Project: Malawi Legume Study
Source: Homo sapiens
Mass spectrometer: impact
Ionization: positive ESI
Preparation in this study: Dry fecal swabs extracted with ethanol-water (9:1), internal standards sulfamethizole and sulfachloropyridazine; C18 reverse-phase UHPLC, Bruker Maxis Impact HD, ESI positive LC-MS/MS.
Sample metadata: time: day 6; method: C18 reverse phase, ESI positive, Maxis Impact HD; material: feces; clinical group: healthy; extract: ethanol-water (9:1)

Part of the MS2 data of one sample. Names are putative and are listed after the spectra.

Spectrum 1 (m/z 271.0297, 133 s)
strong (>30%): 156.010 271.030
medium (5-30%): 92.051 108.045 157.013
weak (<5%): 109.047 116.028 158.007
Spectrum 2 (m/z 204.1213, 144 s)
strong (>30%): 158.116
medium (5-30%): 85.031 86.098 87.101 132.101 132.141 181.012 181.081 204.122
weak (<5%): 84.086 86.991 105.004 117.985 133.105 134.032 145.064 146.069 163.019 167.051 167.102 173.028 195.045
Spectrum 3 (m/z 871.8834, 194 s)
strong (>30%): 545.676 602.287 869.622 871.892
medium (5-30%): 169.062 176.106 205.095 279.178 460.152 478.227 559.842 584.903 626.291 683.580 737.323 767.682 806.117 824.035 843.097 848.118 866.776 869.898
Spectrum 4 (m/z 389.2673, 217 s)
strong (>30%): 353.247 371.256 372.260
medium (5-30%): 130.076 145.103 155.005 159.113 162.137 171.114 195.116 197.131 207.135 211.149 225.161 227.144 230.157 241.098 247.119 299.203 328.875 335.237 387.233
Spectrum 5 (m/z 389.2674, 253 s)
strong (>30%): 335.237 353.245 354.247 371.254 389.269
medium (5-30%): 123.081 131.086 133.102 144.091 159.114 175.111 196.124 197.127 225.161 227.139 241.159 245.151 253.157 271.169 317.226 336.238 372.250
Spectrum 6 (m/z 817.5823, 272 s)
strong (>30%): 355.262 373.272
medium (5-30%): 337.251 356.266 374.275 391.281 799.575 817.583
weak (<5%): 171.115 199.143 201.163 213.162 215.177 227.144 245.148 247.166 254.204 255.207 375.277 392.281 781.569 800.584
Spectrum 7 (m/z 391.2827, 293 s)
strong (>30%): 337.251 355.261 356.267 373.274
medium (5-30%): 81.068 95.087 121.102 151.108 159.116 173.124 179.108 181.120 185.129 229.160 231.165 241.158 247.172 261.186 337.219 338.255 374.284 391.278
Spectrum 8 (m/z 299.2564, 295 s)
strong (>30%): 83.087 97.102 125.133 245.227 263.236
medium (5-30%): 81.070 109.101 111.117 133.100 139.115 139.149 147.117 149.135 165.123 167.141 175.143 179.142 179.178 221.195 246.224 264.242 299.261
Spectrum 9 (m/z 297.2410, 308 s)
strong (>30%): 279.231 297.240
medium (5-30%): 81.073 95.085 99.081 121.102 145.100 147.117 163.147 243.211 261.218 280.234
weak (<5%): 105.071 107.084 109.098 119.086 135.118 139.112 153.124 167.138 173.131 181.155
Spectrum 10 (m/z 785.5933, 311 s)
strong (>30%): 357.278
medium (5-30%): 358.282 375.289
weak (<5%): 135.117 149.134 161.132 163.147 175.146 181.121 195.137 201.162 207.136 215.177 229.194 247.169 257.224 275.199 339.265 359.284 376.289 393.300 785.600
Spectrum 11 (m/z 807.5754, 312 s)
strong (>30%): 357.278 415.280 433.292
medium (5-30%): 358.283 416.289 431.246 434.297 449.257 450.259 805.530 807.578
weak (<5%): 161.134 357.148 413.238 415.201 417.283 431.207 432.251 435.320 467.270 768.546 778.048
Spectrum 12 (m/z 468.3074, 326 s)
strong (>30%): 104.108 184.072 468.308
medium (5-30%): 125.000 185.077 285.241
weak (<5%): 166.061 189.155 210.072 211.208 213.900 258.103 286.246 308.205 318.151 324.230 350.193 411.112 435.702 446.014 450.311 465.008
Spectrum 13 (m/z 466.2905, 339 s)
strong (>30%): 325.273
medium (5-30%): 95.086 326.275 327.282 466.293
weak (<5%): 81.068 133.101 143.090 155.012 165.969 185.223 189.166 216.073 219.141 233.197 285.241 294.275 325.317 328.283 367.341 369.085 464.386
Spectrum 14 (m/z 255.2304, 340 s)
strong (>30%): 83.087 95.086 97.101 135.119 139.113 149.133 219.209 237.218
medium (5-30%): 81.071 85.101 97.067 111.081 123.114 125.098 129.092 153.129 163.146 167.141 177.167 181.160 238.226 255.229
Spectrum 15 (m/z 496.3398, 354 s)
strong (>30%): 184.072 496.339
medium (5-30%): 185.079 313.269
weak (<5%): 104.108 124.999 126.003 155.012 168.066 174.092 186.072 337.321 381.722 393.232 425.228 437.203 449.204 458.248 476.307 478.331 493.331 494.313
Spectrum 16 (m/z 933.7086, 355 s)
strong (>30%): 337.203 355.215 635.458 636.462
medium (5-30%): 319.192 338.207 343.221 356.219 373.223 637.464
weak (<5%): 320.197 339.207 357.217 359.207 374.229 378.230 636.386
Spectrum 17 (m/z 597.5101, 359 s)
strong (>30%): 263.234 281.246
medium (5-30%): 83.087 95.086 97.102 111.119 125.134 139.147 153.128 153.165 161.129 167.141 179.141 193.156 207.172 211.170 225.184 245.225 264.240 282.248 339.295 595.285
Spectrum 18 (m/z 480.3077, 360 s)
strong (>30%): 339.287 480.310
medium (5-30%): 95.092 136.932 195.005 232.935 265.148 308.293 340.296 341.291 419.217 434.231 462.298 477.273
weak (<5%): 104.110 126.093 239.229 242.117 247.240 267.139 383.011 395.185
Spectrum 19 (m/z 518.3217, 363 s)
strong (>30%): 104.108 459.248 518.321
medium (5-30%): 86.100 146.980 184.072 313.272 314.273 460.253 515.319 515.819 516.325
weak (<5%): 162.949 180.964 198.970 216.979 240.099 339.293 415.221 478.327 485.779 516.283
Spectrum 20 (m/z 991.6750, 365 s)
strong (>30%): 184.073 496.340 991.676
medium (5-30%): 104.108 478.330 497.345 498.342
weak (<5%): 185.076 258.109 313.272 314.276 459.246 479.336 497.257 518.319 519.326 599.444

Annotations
1 (271.0297): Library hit: sulfamethizole; C9H10N4O2S2; [M+H]+; n1nc(NS(=O)(=O)c2ccc(N)cc2)sc1C.
Peak formulas, by exact mass: 92.051 = C6H6N+ (piece *c1ccc(N)cc1) | 108.045 = C6H6NO+ loss of C3H5N3OS2 | 116.028 = C3H6N3S+ loss of C6H5NO2S | 156.010 = C6H6NO2S+ (piece *S(=O)(=O)c1ccc(N)cc1) | 271.030 = C9H11N4O2S2+ (precursor)
2 (204.1213): Composition C9H18NO4+; not identified further. Estimated probability 0.97.
Peak formulas, by exact mass: 86.098 = C5H12N+ loss of C4H6O4 | 132.101 = C6H14NO2+ loss of C3H4O2 | 158.116 = C8H16NO2+ loss of CH2O2 | 204.122 = C9H18NO4+ (precursor)
3 (871.8834): Unknown.
4 (389.2673): Composition C24H37O4+; not identified further. Likely class: Steroids and steroid derivatives.
Peak formulas, by exact mass: 195.116 = C15H15+ loss of C9H22O4 | 197.131 = C15H17+ loss of C9H20O4 | 211.149 = C16H19+ loss of C8H18O4 | 225.161 = C17H21+ loss of C7H16O4 | 227.144 = C16H19O+ loss of C8H18O3 | 299.203 = C20H27O2+ loss of C4H10O2 | 335.237 = C24H31O+ loss of 3 H2O | 353.247 = C24H33O2+ loss of 2 H2O | 371.256 = C24H35O3+ loss of H2O
Candidates, with the chance of each: 3,12-Diketocholanic acid, CC(CCC(=O)O)C1CCC2C3CCC4CC(=O)CCC4(C)C3CC(=O)C12C as [M+H]+ 35% | 3beta-Hydroxy-11-oxo-5beta-chol-8-en-24-oic Acid, CC(CCC(=O)O)C1CCC2C3=C(C(=O)CC21C)C1(C)CCC(O)CC1CC3 as [M+H]+ 4% | 3beta,7alpha,12alpha-Trihydroxychol-5-en-24-oic Acid, CC(CCC(=O)O)C1CCC2C3C(O)C=C4CC(O)CCC4(C)C3CC(O)C12C as [M+H-H2O]+ 3% | 3,7-Diketocholanic acid, CC(CCC(=O)O)C1CCC2C3C(=O)CC4CC(=O)CCC4(C)C3CCC12C as [M+H]+ 3% | not listed 55%
5 (389.2674): Composition C24H37O4+; not identified further. Likely class: Steroids and steroid derivatives. Estimated probability 1.00.
Peak formulas, by exact mass: 123.081 = C8H11O+ | 131.086 = C10H11+ | 133.102 = C10H13+ | 175.111 = C12H15O+ | 225.161 = C17H21+ loss of C7H16O4 | 241.159 = C17H21O+ loss of C7H16O3 | 245.151 = C16H21O2+ loss of C8H16O2 | 271.169 = C18H23O2+ loss of C6H14O2 | 317.226 = C24H29+ loss of H8O4 | 335.237 = C24H31O+ loss of 3 H2O | 353.245 = C24H33O2+ loss of 2 H2O | 371.254 = C24H35O3+ loss of H2O | 389.269 = C24H37O4+ (precursor)
6 (817.5823): Composition C48H81O10+; not identified further.
Peak formulas, by exact mass: 337.251 = C24H33O+ | 355.262 = C24H35O2+ | 373.272 = C24H37O3+ | 391.281 = C24H39O4+ | 799.575 = C48H79O9+ loss of H2O | 817.583 = C48H81O10+ (precursor)
Candidates for C24H40O5 [2M+H]+, with the chance of each: cholic acid, CC(CCC(=O)O)C1CCC2C3C(O)CC4CC(O)CCC4(C)C3CC(O)C12C 30% | not listed 70%
7 (391.2827): Tentative: 3a,7k-chenodeoxy-cholic-acid (C24H38O4, [M+H]+), CC(CCC(=O)O)C1CCC2C3C(=O)CC4CC(O)CCC4(C)C3CCC12C, or a close isomer.
Peak formulas, by exact mass: 95.087 = C7H11+ | 159.116 = C12H15+ | 247.172 = C16H23O2+ loss of C8H16O2 | 261.186 = C17H25O2+ loss of C7H14O2 | 337.251 = C24H33O+ loss of 3 H2O | 355.261 = C24H35O2+ loss of 2 H2O | 373.274 = C24H37O3+ loss of H2O
8 (299.2564): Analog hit: FA 18:2 | [M+H]+ | delta +18.0106 | +H2O. 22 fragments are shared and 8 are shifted. That gives C18H35O3+. Treat the relationship as a lead only.
Peak formulas, by exact mass: 81.070 = C6H9+ | 83.087 = C6H11+ | 97.102 = C7H13+ | 109.101 = C8H13+ loss of C10H22O3 | 111.117 = C8H15+ loss of C10H20O3 | 125.133 = C9H17+ loss of C9H18O3 | 133.100 = C10H13+ loss of C8H22O3 | 139.149 = C10H19+ loss of C8H16O3 | 147.117 = C11H15+ loss of C7H20O3 | 167.141 = C11H19O+ loss of C7H16O2 | 179.178 = C13H23+ loss of C5H12O3 | 245.227 = C18H29+ loss of 3 H2O | 263.236 = C18H31O+ loss of 2 H2O | 299.261 = C18H35O3+ (precursor)
9 (297.2410): C18H33O3+; most likely C18H32O3 as [M+H]+. No structure assigned. Estimated probability 0.94.
Peak formulas, by exact mass: 95.085 = C7H11+ | 99.081 = C6H11O+ loss of C12H22O2 | 121.102 = C9H13+ loss of C9H20O3 | 135.118 = C10H15+ loss of C8H18O3 | 145.100 = C11H13+ loss of C7H20O3 | 147.117 = C11H15+ loss of C7H18O3 | 163.147 = C12H19+ loss of C6H14O3 | 243.211 = C18H27+ loss of 3 H2O | 261.218 = C18H29O+ loss of 2 H2O | 279.231 = C18H31O2+ loss of H2O | 297.240 = C18H33O3+ (precursor)
10 (785.5933): Composition C48H81O8+; not identified further. Estimated probability 1.00.
Peak formulas, by exact mass: 161.132 = C12H17+ | 357.278 = C24H37O2+ | 375.289 = C24H39O3+ | 785.600 = C48H81O8+ (precursor)
11 (807.5754): Composition C48H80NaO8+; not identified further. Estimated probability 1.00.
Peak formulas, by exact mass: 431.246 = C25H35O6+ | 449.257 = C25H37O7+ | 807.578 = C48H80NaO8+ (precursor)
12 (468.3074): Composition C22H47NO7P+; not identified further.
Peak formulas, by exact mass: 104.108 = C5H14NO+ | 125.000 = C2H6O4P+ | 166.061 = C5H13NO3P+ | 184.072 = C5H15NO4P+ | 285.241 = C17H33O3+ loss of C5H14NO4P | 468.308 = C22H47NO7P+ (precursor)
13 (466.2905): Fragments are those of a lysophosphatidylethanolamine. Mass fits LPE 17:1, C22H44NO7P, as [M+H]+. Double-bond position and branching are not determined.
Peak formulas, by exact mass: 95.086 = C7H11+ | 325.273 = C20H37O3+ loss of C2H8NO4P | 466.293 = C22H45NO7P+ (precursor)
14 (255.2304): Composition C16H31O2+; not identified further. Estimated probability 1.00.
Peak formulas, by exact mass: 81.071 = C6H9+ loss of C10H22O2 | 83.087 = C6H11+ loss of C10H20O2 | 85.101 = C6H13+ loss of C10H18O2 | 95.086 = C7H11+ loss of C9H20O2 | 97.101 = C7H13+ loss of C9H18O2 | 111.081 = C7H11O+ loss of C9H20O | 125.098 = C8H13O+ loss of C8H18O | 129.092 = C7H13O2+ loss of C9H18 | 139.113 = C9H15O+ loss of C7H16O | 167.141 = C11H19O+ loss of C5H12O | 181.160 = C12H21O+ loss of C4H10O | 219.209 = C16H27+ loss of 2 H2O | 237.218 = C16H29O+ loss of H2O | 255.229 = C16H31O2+ (precursor)
15 (496.3398): LPC 16:0, C24H50NO7P, [M+H]+; lysophosphatidylcholine by its class-specific fragments.
Peak formulas, by exact mass: 184.072 = C5H15NO4P+ | 185.079 = C9H13O4+ | 496.339 = C24H51NO7P+ (precursor)
16 (933.7086): Unknown.
17 (597.5101): Composition C36H69O6+; not identified further.
Peak formulas, by exact mass: 83.087 = C6H11+ | 95.086 = C7H11+ | 97.102 = C7H13+ | 125.134 = C9H17+ | 139.147 = C10H19+ | 153.128 = C10H17O+ | 153.165 = C11H21+ | 167.141 = C11H19O+ | 179.141 = C12H19O+ | 207.172 = C14H23O+ | 211.170 = C13H23O2+ | 225.184 = C14H25O2+ | 245.225 = C18H29+ | 263.234 = C18H31O+ | 281.246 = C18H33O2+
18 (480.3077): Fragments are those of a lysophosphatidylethanolamine. Mass fits LPE 18:1, C23H46NO7P, as [M+H]+. The chain is known only by its carbons and double bonds.
Peak formulas, by exact mass: 126.093 = C7H12NO+ | 195.005 = C5H8O6P+ | 247.240 = C18H31+ | 308.293 = C20H38NO+ loss of C3H9O6P | 339.287 = C21H39O3+ loss of C2H8NO4P | 462.298 = C23H45NO6P+ loss of H2O | 480.310 = C23H47NO7P+ (precursor)
19 (518.3217): Composition C24H50NNaO7P+; not identified further.
Peak formulas, by exact mass: 104.108 = C5H14NO+ | 146.980 = C2H5NaO4P+ | 313.272 = C19H37O3+ | 459.248 = C21H41NaO7P+ loss of C3H9N | 518.321 = C24H50NNaO7P+ (precursor)
20 (991.6750): Composition C48H101N2O14P2+; not identified further. Likely class: Glycerophospholipids.
Peak formulas, by exact mass: 104.108 = C5H14NO+ | 184.073 = C5H15NO4P+ | 991.676 = C48H101N2O14P2+ (precursor)
